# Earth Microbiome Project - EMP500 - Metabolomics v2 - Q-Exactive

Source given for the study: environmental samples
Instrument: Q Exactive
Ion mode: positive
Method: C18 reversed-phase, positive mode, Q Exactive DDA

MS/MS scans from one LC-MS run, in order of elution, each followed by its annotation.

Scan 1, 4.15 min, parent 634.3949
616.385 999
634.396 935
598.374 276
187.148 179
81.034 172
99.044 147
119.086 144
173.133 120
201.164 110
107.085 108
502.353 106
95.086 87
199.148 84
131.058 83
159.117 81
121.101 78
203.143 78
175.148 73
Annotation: Ion formula C35H56NO9+; adduct and structure open. (p = 0.96)

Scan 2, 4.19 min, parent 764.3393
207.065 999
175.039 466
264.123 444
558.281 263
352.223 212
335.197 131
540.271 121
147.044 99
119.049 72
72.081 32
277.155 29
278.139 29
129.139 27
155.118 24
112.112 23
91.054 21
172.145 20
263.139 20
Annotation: Peaks explained: 264.123 C14H18NO4+, 207.065 C11H11O4+, 175.039 C10H7O3+. Likely formula C40H49N3O12 ([M+H]+, ion C40H50N3O12+). Likely class: Cinnamic acids and derivatives. (p = 0.95).
Chance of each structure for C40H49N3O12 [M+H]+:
- COc1cc(C=CC(=O)NCCCCN(CCCNC(=O)C=Cc2cc(OC)c(O)c(OC)c2)C(=O)C=Cc2cc(OC)c(O)c(OC)c2)cc(OC)c1O (in silico): 19%
- not listed: 81%

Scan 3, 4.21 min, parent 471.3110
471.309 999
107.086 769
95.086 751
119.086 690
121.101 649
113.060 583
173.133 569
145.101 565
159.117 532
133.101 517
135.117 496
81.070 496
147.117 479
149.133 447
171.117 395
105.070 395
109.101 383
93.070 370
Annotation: Tentative composition C29H43O5+. (p = 0.50)

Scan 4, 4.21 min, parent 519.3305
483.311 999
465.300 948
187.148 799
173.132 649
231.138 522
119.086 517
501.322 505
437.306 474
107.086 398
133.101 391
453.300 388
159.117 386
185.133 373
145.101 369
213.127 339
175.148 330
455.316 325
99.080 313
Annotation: Main product ions: 483.311 C30H43O5+, 465.300 C30H41O4+, 187.148 C14H19+, 173.132 C13H17+. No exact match. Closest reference: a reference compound, CC1CCC2(C(=O)O)CCC3(C)C(=CCC4C5(C)C(O)C(O)C(O)C(C)(C)C5CCC43C)C2C1(C)O ([M+H]+ 505.3524), shifted by +13.9793 (+O -H2). That gives C30H46O7 ([M+H]+). Likely change: CH2 oxidized to a carbonyl. Treat the relationship as a lead only.

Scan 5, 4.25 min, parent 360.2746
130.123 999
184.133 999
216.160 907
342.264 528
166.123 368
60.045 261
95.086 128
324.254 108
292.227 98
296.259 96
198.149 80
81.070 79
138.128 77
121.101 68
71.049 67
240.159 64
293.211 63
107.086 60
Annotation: Peaks explained: 216.160 C11H22NO3+, 184.133 C10H18NO2+, 130.123 C7H16NO+. Likely formula C19H37NO5 ([M+H]+, ion C19H38NO5+). (p = 0.84)

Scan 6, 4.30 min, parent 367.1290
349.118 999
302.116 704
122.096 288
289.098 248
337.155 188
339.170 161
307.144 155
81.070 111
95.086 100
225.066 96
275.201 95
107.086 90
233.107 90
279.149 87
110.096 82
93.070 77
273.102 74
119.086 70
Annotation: Tentative composition C20H19N2O5+. (p = 0.57)

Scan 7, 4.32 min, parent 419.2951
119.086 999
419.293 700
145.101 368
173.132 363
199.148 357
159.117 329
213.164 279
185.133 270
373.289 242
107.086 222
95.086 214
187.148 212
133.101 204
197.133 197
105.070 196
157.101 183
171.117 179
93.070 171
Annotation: Tentative composition C29H39O2+. (p = 0.74)

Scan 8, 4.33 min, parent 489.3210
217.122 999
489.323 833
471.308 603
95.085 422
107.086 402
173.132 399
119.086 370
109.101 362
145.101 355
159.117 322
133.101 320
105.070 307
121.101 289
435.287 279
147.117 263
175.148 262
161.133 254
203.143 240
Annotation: Fragment formulas: 217.122 C14H17O2+, 95.085 C7H11+. Ion formula C29H45O6+; adduct and structure open. (p = 0.99)

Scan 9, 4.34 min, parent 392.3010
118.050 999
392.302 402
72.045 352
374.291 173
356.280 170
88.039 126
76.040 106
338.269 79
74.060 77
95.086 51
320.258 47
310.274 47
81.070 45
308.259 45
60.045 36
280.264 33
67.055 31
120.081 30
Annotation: Ion formula C20H42NO6+; adduct and structure open. (p = 1.00)

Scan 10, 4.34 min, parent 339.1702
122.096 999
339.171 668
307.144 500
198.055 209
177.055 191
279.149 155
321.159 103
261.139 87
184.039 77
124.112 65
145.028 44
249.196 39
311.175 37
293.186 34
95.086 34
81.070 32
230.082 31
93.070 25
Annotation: Main product ions: 307.144 C19H19N2O2+, 198.055 C12H8NO2+, 122.096 C8H12N+. Ion formula C20H23N2O3+; adduct and structure open. (p = 1.00)

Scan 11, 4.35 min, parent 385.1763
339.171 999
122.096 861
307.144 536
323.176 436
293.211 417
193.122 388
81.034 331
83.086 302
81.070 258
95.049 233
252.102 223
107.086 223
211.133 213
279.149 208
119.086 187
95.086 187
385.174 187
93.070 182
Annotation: Assigned ions: 339.171 C20H23N2O3+, 323.176 C20H23N2O2+, 307.144 C19H19N2O2+, 193.122 C12H17O2+, 122.096 C8H12N+, 81.034 C5H5O+. Likely formula C21H24N2O5 ([M+H]+, ion C21H25N2O5+). (p = 0.91)

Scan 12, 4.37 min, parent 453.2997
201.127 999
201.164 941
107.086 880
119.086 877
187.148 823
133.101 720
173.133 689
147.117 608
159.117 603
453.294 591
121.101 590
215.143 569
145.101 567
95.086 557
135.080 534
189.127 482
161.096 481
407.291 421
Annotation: Unknown.

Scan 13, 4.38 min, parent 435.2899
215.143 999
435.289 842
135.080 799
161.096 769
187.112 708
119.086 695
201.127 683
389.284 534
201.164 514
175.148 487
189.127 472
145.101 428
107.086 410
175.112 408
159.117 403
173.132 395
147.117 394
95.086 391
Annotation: Tentative composition C29H39O3+. (p = 0.69)

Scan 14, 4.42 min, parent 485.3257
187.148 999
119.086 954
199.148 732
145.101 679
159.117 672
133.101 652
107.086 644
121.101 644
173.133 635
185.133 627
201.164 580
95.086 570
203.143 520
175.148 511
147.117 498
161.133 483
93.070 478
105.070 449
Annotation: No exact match. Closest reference: Asiatic Acid, CC1CCC2(C(=O)O)CCC3(C)C(=CCC4C5(C)CC(O)C(O)C(C)(CO)C5CCC43C)C2C1C ([M+H-H2O]+ 471.3469), shifted by +13.9793 (+O -H2). Ion formula C30H45O5+. Reads as CH2 oxidized to a carbonyl. The scaffold is a hypothesis.

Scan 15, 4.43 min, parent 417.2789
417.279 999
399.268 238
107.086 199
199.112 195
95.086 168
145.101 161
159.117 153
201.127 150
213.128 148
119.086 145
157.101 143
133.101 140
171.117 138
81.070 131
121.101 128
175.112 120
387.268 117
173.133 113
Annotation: Assigned ions: 399.268 C29H35O+, 199.112 C14H15O+, 107.086 C8H11+. Tentative composition C29H37O2+. (p = 0.70)

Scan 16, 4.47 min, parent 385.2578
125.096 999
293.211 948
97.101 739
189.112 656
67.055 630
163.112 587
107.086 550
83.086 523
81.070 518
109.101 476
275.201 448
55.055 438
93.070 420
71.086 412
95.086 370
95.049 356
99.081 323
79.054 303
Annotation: Ion formula C21H37O6+; adduct and structure open. (p = 0.99)

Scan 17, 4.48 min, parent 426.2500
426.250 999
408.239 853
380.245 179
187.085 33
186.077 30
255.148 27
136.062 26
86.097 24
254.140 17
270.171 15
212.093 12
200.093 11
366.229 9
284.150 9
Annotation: Peaks explained: 408.239 C23H30N5O2+, 380.245 C22H30N5O+. Ion formula C23H32N5O3+; adduct and structure open. (p = 0.98)

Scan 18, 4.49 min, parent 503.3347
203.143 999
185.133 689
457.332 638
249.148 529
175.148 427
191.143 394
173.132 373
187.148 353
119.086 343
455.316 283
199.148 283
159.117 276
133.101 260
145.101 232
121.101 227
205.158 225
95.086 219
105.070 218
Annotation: Likely formula C30H46O6 ([M+H]+, ion C30H47O6+). (p = 0.92)

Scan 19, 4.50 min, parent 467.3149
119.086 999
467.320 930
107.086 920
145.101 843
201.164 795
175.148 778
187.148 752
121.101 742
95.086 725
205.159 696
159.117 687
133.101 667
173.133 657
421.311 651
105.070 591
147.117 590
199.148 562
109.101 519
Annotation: Fragment formulas: 201.164 C15H21+, 145.101 C11H13+, 119.086 C9H11+, 107.086 C8H11+. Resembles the [M+H-H2O]+ spectrum of Asiatic Acid (CC1CCC2(C(=O)O)CCC3(C)C(=CCC4C5(C)CC(O)C(O)C(C)(CO)C5CCC43C)C2C1C, m/z 471.3469); the precursor differs by -H4. That gives C30H43O4+. The link is tentative.

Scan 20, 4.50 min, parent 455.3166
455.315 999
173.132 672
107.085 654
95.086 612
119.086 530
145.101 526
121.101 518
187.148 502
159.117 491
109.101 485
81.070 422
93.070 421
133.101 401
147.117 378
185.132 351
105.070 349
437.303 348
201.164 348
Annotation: Level 3: related to the [M+H-H2O]+ ion of enoxolone, CC1(C(=O)O)CCC2(C)CCC3(C)C(=CC(=O)C4C5(C)CCC(O)C(C)(C)C5CCC43C)C2C1, with +O -CH2 (+1.9793 Da). That gives C29H43O4+. The scaffold is a hypothesis. Possibly an in-source product of 18.
